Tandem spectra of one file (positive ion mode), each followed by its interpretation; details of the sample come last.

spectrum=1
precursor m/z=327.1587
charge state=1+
89.0574 88
131.0507 143
133.0646 126 [C9H9O+]
137.0597 999 [C8H9O2+]
138.0569 93
151.0767 96
163.0768 356
164.0770 155
265.0818 102
266.0899 88
295.1357 191
309.1170 131
309.2214 88
327.1573 456 [C20H23O4+ (precursor)]
Call: The ion is C20H23O4+. Observed at 197 s.

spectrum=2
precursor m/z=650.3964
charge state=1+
87.0430 417 [C4H7O2+]
89.0591 168 [C4H9O2+]
131.0701 48 [C6H11O3+]
133.0866 172
155.1028 37
175.0997 45 [C11H13NO+•]
177.1173 66
219.1274 56
307.1646 41
353.2258 37 [C27H29+]
633.3759 229
634.3688 66
639.6695 35
650.3951 999 [C28H60NO15+ (precursor)]
Call: The ion is C28H60NO15+. Observed at 200 s.
Chance of each structure: COC(=O)CCOCCOCCOCCOCCOCCOCCOCCOCCOCCOCCOCCOCCO as [M+NH4]+ 30% | CC(=O)OCCOCCOCCOCCOCCOCCOCCOCCOCCOCCOCCOCCOCCO as [M+NH4]+ 18% | NOCCOCCOCCOCCOCCOCCOCCOCCOCCOCCOCCOCCOCCOCCO as [M+H]+ 17% | other 35%

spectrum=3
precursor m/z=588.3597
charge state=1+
89.0587 137 [C4H9O2+]
133.0866 196
177.1111 90
183.1039 96
201.1127 999 [C10H17O4+]
202.1191 84
245.1406 163 [C15H19NO2+•]
289.1665 153 [C17H23NO3+•]
333.1877 64
465.2640 82
553.3260 208
554.3259 79
571.3461 66
588.3591 522 [C26H54NO13+ (precursor)]
Call: Likely formula C26H50O13 ([M+NH4]+, ion C26H54NO13+). Observed at 219 s.
Chance of each structure for C26H50O13 [M+NH4]+: O=C(CCCCCCC(=O)OCCOCCOCCOCCOCCO)OCCOCCOCCOCCO (in silico) 19% | other 81%

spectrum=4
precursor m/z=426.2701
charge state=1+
89.0582 62
133.0853 65
177.1087 43
215.1278 999 [C11H19O4+]
216.1324 122
259.1545 65
303.1772 67
391.2324 312 [C19H35O8+ loss of H2O + NH3]
409.2423 230 [C19H37O9+ loss of NH3]
426.2694 107 [C19H40NO9+ (precursor)]
Call: Likely formula C19H36O9 ([M+NH4]+, ion C19H40NO9+). Observed at 220 s.
Chance of each structure for C19H36O9 [M+NH4]+: O=C(O)CCCCCCCC(=O)OCCOCCOCCOCCOCCO (in silico) 19% | other 81%

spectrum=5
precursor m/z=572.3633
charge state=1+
89.0583 341
102.0677 120
124.0794 99
133.0865 279
139.1121 72 [C9H15O+]
155.0998 105
177.1133 129
199.1265 118
221.1388 75 [C10H21O5+]
229.1433 999 [C12H21O4+]
230.1464 156
537.3244 145 [C26H49O11+ loss of H2O + NH3]
555.3342 170 [C26H51O12+ loss of NH3]
572.3633 497 [C26H54NO12+ (precursor)]
Call: Likely formula C26H50O12 ([M+NH4]+, ion C26H54NO12+). Observed at 245 s.
Chance of each structure for C26H50O12 [M+NH4]+: O=C(O)CCCCCCCCC(=O)OCCOCCOCCOCCOCCOCCOCCOCCO (in silico) 17% | O=C(CCCCCCCCC(=O)OCCOCCOCCOCCO)OCCOCCOCCOCCO 4% | other 79%

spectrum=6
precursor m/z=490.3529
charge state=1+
121.0677 22
161.1321 113 [C12H17+]
178.1209 22
255.2100 50 [C19H27+]
273.2219 124 [C19H29O+]
274.2262 28
383.2923 71 [C26H39O2+]
412.3253 75
413.3225 22
430.3312 413 [C27H44NO3+ loss of C2H4O2]
431.3379 117 [C27H45NO3+•]
472.3466 79
473.3450 35
490.3528 999 [C29H48NO5+ (precursor)]
Call: Likely formula C29H47NO5 ([M+H]+, ion C29H48NO5+). Likely class: Steroids and steroid derivatives. Observed at 253 s.
Chance of each structure for C29H47NO5 [M+H]+: CC(=O)OC1CC(CO)CNC12OC1CC3C4CCC5CC(O)CCC5(C)C4CCC3(C)C1C2C (in silico) 15% | CC(=O)OC1CCC2(C)C(CCC3C2CCC2(C)C3CC3OC4(NCC(CO)CC4O)C(C)C32)C1 (in silico) 3% | other 82%

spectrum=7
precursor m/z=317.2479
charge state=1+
79.0548 180 [C6H7+]
81.0679 106
97.0633 203
103.0385 134
121.1036 108
123.0823 134
123.1158 362 [C9H15+]
163.1497 271
164.1544 114
181.1588 999 [C12H21O+]
182.1618 114
183.1365 108 [C11H19O2+]
241.1766 451
317.2455 879 [C21H33O2+ (precursor)]
Call: The ion is C21H33O2+. Observed at 312 s.
Chance of each structure for C21H32O2 [M+H]+: 20-hydroxypregn-4-en-3-one, CC(O)C1CCC2C3CCC4=CC(=O)CCC4(C)C3CCC12C 24% | Methyl pimarate, C=CC1(C)C=C2CCC3C(C)(C(=O)OC)CCCC3(C)C2CC1 15% | CC1CC2=CC(=O)CCC2(C)C2C(C)CC3(C)C(O)CCC3C12 11% | other 50%

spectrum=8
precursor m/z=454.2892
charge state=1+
85.1003 50 [C6H13+]
155.1047 46
199.1691 187 [C12H23O2+]
200.1739 66
313.2744 999 [C19H37O3+]
314.2758 226
454.2939 88 [C21H45NO7P+ (precursor)]
Call: The ion is C21H45NO7P+. Likely class: Glycerophospholipids. Observed at 344 s.

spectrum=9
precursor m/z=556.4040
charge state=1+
89.0588 174 [C4H9O2+]
90.0634 76
133.0866 98
171.1391 59
177.1115 67
213.1850 999 [C13H25O2+]
214.1860 199
221.1363 47
227.1983 49
539.3774 134 [C27H55O10+ loss of NH3]
540.3751 55 [C26H54NO10+ loss of CH4]
553.2982 57
554.2996 41
556.4075 205 [C27H58NO10+ (precursor)]
Call: Likely formula C27H54O10 ([M+NH4]+, ion C27H58NO10+). Observed at 358 s.
Chance of each structure for C27H54O10 [M+NH4]+: CCCCCCCCCCC(=O)OCCOCCOCCOCCOCCOCCOCCOCCO (in silico) 18% | other 82%

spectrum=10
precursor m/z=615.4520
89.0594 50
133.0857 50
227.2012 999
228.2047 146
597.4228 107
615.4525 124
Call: Unassigned. Observed at 375 s.

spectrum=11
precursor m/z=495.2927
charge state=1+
81.0713 42
85.1035 39
95.0848 39 [C7H11+]
163.1467 42 [C12H19+]
315.2272 56 [C19H32NaO2+]
316.2292 45
325.2703 54 [C18H38NaO3+]
373.2711 57
375.2485 266 [C21H36NaO4+]
376.2541 70
435.2732 218
436.2739 71
493.3094 155
495.2926 999 [C25H44NaO8+ (precursor)]
Call: Likely formula C25H44O8 ([M+Na]+, ion C25H44NaO8+). Likely class: Carboxylic acids and derivatives. Observed at 404 s.

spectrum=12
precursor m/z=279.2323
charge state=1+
81.0689 376 [C6H9+]
83.0839 76
95.0849 564 [C7H11+]
97.0999 78
109.1018 420 [C8H13+]
110.1065 80
123.1160 531 [C9H15+]
137.1332 186 [C10H17+]
147.1215 94
187.1494 77
209.1535 76 [C13H21O2+ loss of C5H10]
223.1695 181 [C14H23O2+ loss of C4H8]
261.2200 84 [C18H29O+ loss of H2O]
279.2317 999 [C18H31O2+ (precursor)]
Call: The ion is C18H31O2+. Likely class: Fatty Acyls. Observed at 416 s.

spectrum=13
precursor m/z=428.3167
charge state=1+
81.0705 84 [C6H9+]
111.0815 70
120.0793 761
123.1117 84
131.0795 70
161.0603 67 [C10H9O2+]
163.1468 70 [C12H19+]
166.0852 999 [C9H12NO2+]
168.1402 81
195.1381 112 [C12H19O2+]
207.1263 90
245.9365 90
247.2513 87
428.3156 341
Call: Likely formula C27H41NO3 ([M+H]+, ion C27H42NO3+). Likely class: Carboxylic acids and derivatives. Observed at 436 s.

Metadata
Organism: Homo sapiens
Instrument: maXis
Study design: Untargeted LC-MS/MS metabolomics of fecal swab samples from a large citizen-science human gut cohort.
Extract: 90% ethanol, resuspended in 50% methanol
Clinical group: unhealthy (not otherwise specified)
Material: feces
Title: AmericanGut3K dataset
